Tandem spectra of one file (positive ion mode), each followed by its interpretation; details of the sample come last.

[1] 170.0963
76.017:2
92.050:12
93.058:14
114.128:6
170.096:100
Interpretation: The ion is C12H12N+. Retention time: 394 s.
Assigned peaks: 92.050 C6H6N+; 93.058 C6H7N+•; 170.096 precursor

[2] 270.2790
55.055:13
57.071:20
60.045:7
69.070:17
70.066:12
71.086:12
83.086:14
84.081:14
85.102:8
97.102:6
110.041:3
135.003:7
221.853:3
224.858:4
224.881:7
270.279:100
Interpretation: The ion is C17H36NO+. Retention time: 394 s.
Assigned peaks: 55.055 C4H7+; 57.071 C4H9+; 60.045 C2H6NO+; 69.070 C5H9+; 70.066 C4H8N+; 71.086 C5H11+; 83.086 C6H11+; 84.081 C5H10N+; 85.102 C6H13+; 97.102 C7H13+; 270.279 precursor

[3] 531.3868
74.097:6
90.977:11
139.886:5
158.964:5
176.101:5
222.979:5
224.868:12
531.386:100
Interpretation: No confident match or formula. Retention time: 400 s.

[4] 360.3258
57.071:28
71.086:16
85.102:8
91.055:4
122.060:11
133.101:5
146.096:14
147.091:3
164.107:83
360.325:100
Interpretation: The ion is C24H42NO+. Retention time: 405 s.
Assigned peaks: 57.071 C4H9+; 71.086 C5H11+; 85.102 C6H13+; 91.055 C7H7+; 122.060 C7H8NO+; 133.101 C10H13+; 146.096 C10H12N+; 164.107 C10H14NO+; 360.325 precursor

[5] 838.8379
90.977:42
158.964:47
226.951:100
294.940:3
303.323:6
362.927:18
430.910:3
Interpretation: No confident match or formula. Retention time: 406 s.

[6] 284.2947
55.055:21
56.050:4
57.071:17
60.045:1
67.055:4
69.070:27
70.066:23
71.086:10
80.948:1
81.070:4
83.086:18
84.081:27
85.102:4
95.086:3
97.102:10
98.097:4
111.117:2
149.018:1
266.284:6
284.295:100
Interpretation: Ion C18H38NO+, likely [M+H]+ of C18H37NO; structure open. Retention time: 408 s.
Ranked candidates for C18H37NO [M+H]+: N-octadecylidenehydroxylamine, CCCCCCCCCCCCCCCCCC=NO (0.18); none of these (0.82)
Assigned peaks: 55.055 C4H7+; 56.050 C3H6N+; 57.071 C4H9+; 67.055 C5H7+; 69.070 C5H9+; 70.066 C4H8N+; 71.086 C5H11+; 81.070 C6H9+; 83.086 C6H11+; 84.081 C5H10N+; 85.102 C6H13+; 95.086 C7H11+; 97.102 C7H13+; 98.097 C6H12N+; 111.117 C8H15+; 266.284 C18H36N+; 284.295 precursor

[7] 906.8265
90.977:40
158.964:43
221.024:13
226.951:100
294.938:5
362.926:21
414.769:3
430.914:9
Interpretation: Unassigned. Retention time: 409 s.

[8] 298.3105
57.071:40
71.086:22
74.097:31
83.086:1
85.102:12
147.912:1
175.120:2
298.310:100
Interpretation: Ion C19H40NO+, likely [M+H]+ of C19H39NO; structure open. Retention time: 409 s.
Assigned peaks: 57.071 C4H9+; 71.086 C5H11+; 74.097 C4H12N+; 85.102 C6H13+; 298.310 precursor

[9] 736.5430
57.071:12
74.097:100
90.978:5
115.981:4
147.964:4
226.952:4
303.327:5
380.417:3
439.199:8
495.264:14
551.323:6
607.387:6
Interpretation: Not annotated. Retention time: 417 s.

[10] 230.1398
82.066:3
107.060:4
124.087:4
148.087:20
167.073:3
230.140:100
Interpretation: The ion is C12H16N5+. Retention time: 420 s.
Assigned peaks: 82.066 C5H8N+; 107.060 C6H7N2+; 124.087 C6H10N3+; 148.087 C8H10N3+; 230.140 precursor

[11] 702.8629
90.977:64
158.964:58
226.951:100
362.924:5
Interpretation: Unknown. Retention time: 433 s.

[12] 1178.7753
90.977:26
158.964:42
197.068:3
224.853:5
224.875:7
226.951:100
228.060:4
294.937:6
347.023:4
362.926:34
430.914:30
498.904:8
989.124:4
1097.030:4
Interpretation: Unassigned. Retention time: 445 s.

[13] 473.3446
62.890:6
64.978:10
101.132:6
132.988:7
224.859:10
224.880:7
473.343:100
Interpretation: No confident match or formula. Retention time: 456 s.

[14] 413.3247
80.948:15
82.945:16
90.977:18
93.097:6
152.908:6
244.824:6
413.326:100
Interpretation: Not annotated. Retention time: 467 s.

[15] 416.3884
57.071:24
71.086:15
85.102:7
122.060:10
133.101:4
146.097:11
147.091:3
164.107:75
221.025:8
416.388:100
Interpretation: Ion C28H50NO+, likely [M+H]+ of C28H49NO; structure open. Retention time: 470 s.
Assigned peaks: 57.071 C4H9+; 71.086 C5H11+; 85.102 C6H13+; 122.060 C7H8NO+; 133.101 C10H13+; 146.097 C10H12N+; 164.107 C10H14NO+; 416.388 precursor

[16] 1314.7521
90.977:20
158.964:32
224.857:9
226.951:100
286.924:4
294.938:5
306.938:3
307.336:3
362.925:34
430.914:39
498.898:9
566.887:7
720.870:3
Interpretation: Not annotated. Retention time: 473 s.

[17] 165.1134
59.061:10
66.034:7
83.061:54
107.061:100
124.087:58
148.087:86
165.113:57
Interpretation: The ion is C8H13N4+. Retention time: 484 s.
Assigned peaks: 59.061 C2H7N2+; 66.034 C4H4N+; 83.061 C4H7N2+; 107.061 C6H7N2+; 124.087 C6H10N3+; 148.087 C8H10N3+; 165.113 precursor

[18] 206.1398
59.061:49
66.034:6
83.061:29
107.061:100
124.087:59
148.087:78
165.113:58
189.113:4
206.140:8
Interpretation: The ion is C10H16N5+. Retention time: 485 s.
Assigned peaks: 59.061 C2H7N2+; 66.034 C4H4N+; 83.061 C4H7N2+; 107.061 C6H7N2+; 124.087 C6H10N3+; 148.087 C8H10N3+; 165.113 C8H13N4+; 206.140 precursor

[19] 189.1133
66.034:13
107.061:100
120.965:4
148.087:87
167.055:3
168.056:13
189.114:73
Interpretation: The ion is C10H13N4+. May be an in-source fragment. Retention time: 486 s.
Assigned peaks: 66.034 C4H4N+; 107.061 C6H7N2+; 148.087 C8H10N3+; 189.114 precursor

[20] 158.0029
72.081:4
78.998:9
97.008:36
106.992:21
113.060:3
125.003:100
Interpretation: Unassigned. Retention time: 537 s.

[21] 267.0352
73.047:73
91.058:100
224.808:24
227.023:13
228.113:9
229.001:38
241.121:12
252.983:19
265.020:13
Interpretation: No annotation. Retention time: 551 s.

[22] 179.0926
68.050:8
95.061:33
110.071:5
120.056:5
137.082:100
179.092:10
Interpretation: The ion is C8H11N4O+. Retention time: 557 s.
Assigned peaks: 68.050 C4H6N+; 95.061 C5H7N2+; 110.071 C5H8N3+; 120.056 C6H6N3+; 137.082 C6H9N4+; 179.092 precursor

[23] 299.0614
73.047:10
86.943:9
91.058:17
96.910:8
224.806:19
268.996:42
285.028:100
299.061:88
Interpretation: No annotation. Retention time: 557 s.

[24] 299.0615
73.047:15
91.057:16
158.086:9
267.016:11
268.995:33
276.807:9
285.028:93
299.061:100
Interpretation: Unassigned. Retention time: 578 s.

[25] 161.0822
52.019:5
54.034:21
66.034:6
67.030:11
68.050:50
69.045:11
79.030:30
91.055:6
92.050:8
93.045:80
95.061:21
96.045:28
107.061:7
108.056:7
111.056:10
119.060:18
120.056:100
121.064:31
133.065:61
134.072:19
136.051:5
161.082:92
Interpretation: The ion is C8H9N4+. Retention time: 588 s.
Assigned peaks: 52.019 C3H2N+; 54.034 C3H4N+; 66.034 C4H4N+; 67.030 C3H3N2+; 68.050 C4H6N+; 69.045 C3H5N2+; 79.030 C4H3N2+; 92.050 C6H6N+; 93.045 C5H5N2+; 95.061 C5H7N2+; 107.061 C6H7N2+; 108.056 C5H6N3+; 119.060 C7H7N2+; 120.056 C6H6N3+; 121.064 C6H7N3+•; 134.072 C7H8N3+; 161.082 precursor

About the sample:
Organism: Escherichia coli
Acquired on: Q Exactive HF
Study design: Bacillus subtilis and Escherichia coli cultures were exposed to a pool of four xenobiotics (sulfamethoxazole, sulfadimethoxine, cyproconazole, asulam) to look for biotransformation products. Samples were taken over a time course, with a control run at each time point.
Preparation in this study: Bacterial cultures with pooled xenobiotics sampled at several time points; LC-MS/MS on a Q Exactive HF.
This injection: method: Q Exactive HF; time: time point 5
Data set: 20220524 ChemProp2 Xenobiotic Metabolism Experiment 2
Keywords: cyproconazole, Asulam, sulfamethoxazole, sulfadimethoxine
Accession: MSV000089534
